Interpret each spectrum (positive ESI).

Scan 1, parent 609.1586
Big peaks, 50-100% at m/z 207.0645 [C11H11O4+],237.0748 [C12H13O5+],429.1165 [C22H21O9+].
Mid-size peaks, 10-50% at m/z 163.0391 [C9H7O3+],208.0677,385.0889 [C20H17O8+],399.1069 [C21H19O8+],577.1326 [C30H25O12+ (loss of CH4O)],591.1459 [C31H27O12+ (loss of H2O)].
Small peaks, 0-10% at m/z 71.0490 [C4H7O+],73.0252,80.0551,89.0608,133.0773,147.0990,149.0215,177.1106 [C8H17O4+],307.1868,341.0667,396.4151,468.3590,547.1239 [C29H23O11+ (loss of C2H6O2)].
Call: Ion C31H29O13+, likely [M+H]+ of C31H28O13; structure open. Estimated probability 0.93. RT = 15.5 min

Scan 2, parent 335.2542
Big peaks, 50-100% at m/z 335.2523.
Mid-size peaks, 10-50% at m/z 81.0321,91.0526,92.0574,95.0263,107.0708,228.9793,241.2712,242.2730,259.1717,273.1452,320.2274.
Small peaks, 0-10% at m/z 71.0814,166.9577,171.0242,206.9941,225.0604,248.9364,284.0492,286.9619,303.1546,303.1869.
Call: Not annotated. RT = 15.6 min

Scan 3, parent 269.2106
Big peaks, 50-100% at m/z 57.0686 [C4H9+].
Mid-size peaks, 10-50% at m/z 57.0323 [C3H5O+],67.0541 [C5H7+],71.0839,79.0534 [C6H7+],81.0670,85.0634 [C5H9O+],95.0849 [C7H11+],97.1017,100.9871,107.0841 [C8H11+],109.1009 [C8H13+],111.0433 [C6H7O2+],121.0991,127.1094,135.0798 [C9H11O+],135.1140,147.1192,173.1322 [C13H17+ (loss of C3H12O3)],191.1814,205.1906,215.1781 [C16H23+ (loss of 3 H2O)].
Call: The ion is C16H29O3+. Estimated probability 0.97. RT = 15.6 min

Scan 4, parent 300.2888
Big peaks, 50-100% at m/z 282.2779 [C18H36NO+ (loss of H2O)].
Mid-size peaks, 10-50% at m/z 57.0683,60.0448 [C2H6NO+],95.0860 [C7H11+],252.2659 [C17H34N+ (loss of CH4O2)].
Small peaks, 0-10% at m/z 56.0494 [C3H6N+],79.0523,83.0844 [C6H11+],85.0269,86.0581,106.0709,109.1016 [C8H13+],173.0777,177.0145,203.0834,205.8628,209.1174,211.0993,220.9674,261.9827,264.2629,268.1143.
Call: Ion C18H38NO2+, likely [M+H]+ of C18H37NO2; structure open. Estimated probability 0.90. RT = 15.6 min

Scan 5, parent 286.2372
Big peaks, 50-100% at m/z 95.0852 [C7H11+],155.1419 [C10H19O+],223.2058 [C15H27O+ (loss of CH5NO2)],251.1997 [C16H27O2+ (loss of H2O + NH3)],269.2101 [C16H29O3+ (loss of NH3)].
Mid-size peaks, 10-50% at m/z 57.0696 [C4H9+],59.0491 [C3H7O+],67.0530 [C5H7+],69.0687 [C5H9+],71.0847 [C5H11+],79.0532 [C6H7+],81.0666,85.0590,97.0638 [C6H9O+],107.0852 [C8H11+],125.0603,137.1302,159.1171,205.1974,209.1502,269.1753.
Small peaks, 0-10% at m/z 255.0943.
Call: Ion C16H32NO3+, likely [M+NH4]+ of C16H28O3; structure open. Estimated probability 0.92. RT = 15.7 min

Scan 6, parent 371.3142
Big peaks, 50-100% at m/z 129.0537 [C6H9O3+].
Mid-size peaks, 10-50% at m/z 57.0699 [C4H9+],60.0813,71.0843 [C5H11+],73.0469,99.0639,101.0583 [C5H9O2+],111.0438 [C6H7O2+],293.2353.
Small peaks, 0-10% at m/z 55.0536 [C4H7+],59.0304,85.1002 [C6H13+],95.0848 [C7H11+],161.0768,226.9792,264.0447,292.8510,299.0573,303.2094,307.1509,335.2173,339.1768.
Call: The ion is C22H43O4+. Estimated probability 1.00. RT = 15.8 min

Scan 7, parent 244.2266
Big peaks, 50-100% at m/z 62.0600 [C2H8NO+].
Mid-size peaks, 10-50% at m/z 57.0709,59.0508,69.0702 [C5H9+],71.0847 [C5H11+],81.0689 [C6H9+],109.0979,180.1707,226.2095,227.1992 [C14H27O2+ (loss of NH3)].
Small peaks, 0-10% at m/z 94.0711,97.0998 [C7H13+],136.9297,148.1217,149.1261,163.1029,183.0131,208.1557,209.1902,210.9936,216.1014,227.2623.
Call: Level 3: NAE 12:0 | C14H29NO2 | [M+H]+. Branching and the place of the chain on the backbone are not determined. RT = 15.8 min

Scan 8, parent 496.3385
Big peaks, 50-100% at m/z 89.0597,184.0724 [C5H15NO4P+],496.3332 [precursor].
Mid-size peaks, 10-50% at m/z 104.1063 [C5H14NO+],133.0853,177.1122,283.1732.
Small peaks, 0-10% at m/z 59.0484 [C3H7O+],60.0796 [C3H10N+],67.0123,166.0904,213.1087,239.1445,309.6813,337.1530,344.2492,428.2099,434.3379 [C23H49NO4P+ (loss of CH2O3)],464.1278,464.3618,478.3249 [C24H49NO6P+ (loss of H2O)],478.4727.
Call: lysophosphatidylcholine; LPC 16:0; C24H50NO7P; [M+H]+. RT = 15.8 min

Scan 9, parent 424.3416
Big peaks, 50-100% at m/z 424.3409 [precursor].
Mid-size peaks, 10-50% at m/z 69.0702 [C5H9+],85.0272 [C4H5O2+],97.1007 [C7H13+].
Small peaks, 0-10% at m/z 57.0653,59.0460,89.0603,103.0213,109.0983,111.1153 [C8H15+],119.0833,139.0368,144.1022,161.1310 [C12H17+],189.1659,213.1082,242.2805,297.2560 [C22H33+],351.1144,357.1468,361.2388,378.8442.
Call: The ion is C25H46NO4+. Likely class: Fatty Acyls. Estimated probability 0.98. RT = 15.9 min

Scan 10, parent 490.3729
Big peaks, 50-100% at m/z 343.2461 [C19H35O5+].
Mid-size peaks, 10-50% at m/z 113.0961 [C7H13O+],184.0708,455.3347 [C26H47O6+ (loss of H2O + NH3)].
Small peaks, 0-10% at m/z 57.0702 [C4H9+],83.0495 [C5H7O+],85.0636,85.1005 [C6H13+],95.0066,95.0852 [C7H11+],111.0417,123.1179,183.1405,221.1537,231.1569,252.1323,291.1968,377.1811,441.1772,450.1505,456.3345,459.1725.
Call: The ion is C26H52NO7+. Estimated probability 0.99. RT = 15.9 min

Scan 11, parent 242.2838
Big peaks, 50-100% at m/z 71.0848 [C5H11+],242.2828 [precursor].
Mid-size peaks, 10-50% at m/z 57.0697 [C4H9+],85.1021.
Small peaks, 0-10% at m/z 55.0531 [C4H7+],56.0491,86.1036,95.9973,112.0454,122.0999,133.0591,170.9394,178.1591,196.0001,206.9718.
Call: The ion is C16H36N+. Likely class: Organonitrogen compounds. Estimated probability 1.00. RT = 15.9 min

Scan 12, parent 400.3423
Big peaks, 50-100% at m/z 85.0285 [C4H5O2+],400.3421 [precursor].
Mid-size peaks, 10-50% at m/z 60.0811 [C3H10N+],283.2620 [C18H35O2+],341.2685 [C20H37O4+ (loss of C3H9N)].
Small peaks, 0-10% at m/z 57.0691 [C4H9+],67.0157,69.0691 [C5H9+],70.0650 [C4H8N+],71.0865,83.0841 [C6H11+],85.0988,86.0952 [C5H12N+],98.9863,101.0956 [C6H13O+],143.0086,144.0662,188.2266,191.1392,200.0760,239.2333,318.9384.
Call: [M+H]+ of CAR 16:0, C23H45NO4 (rule-based lipid annotation). Branching and the place of the chain on the backbone are not determined. RT = 16.1 min

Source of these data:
Species: Mus musculus
Mass spectrometer: 6545 Q-TOF LC/MS
Sample metadata: extract: chloroform-methanol-water (1:3:1); material: bronchoalveolar lavage fluid; health: ARDS; treatment: ARDS, engineered EVs (IL10); latitude and longitude as deposited: 40.00 N, 83.02 W
Dataset: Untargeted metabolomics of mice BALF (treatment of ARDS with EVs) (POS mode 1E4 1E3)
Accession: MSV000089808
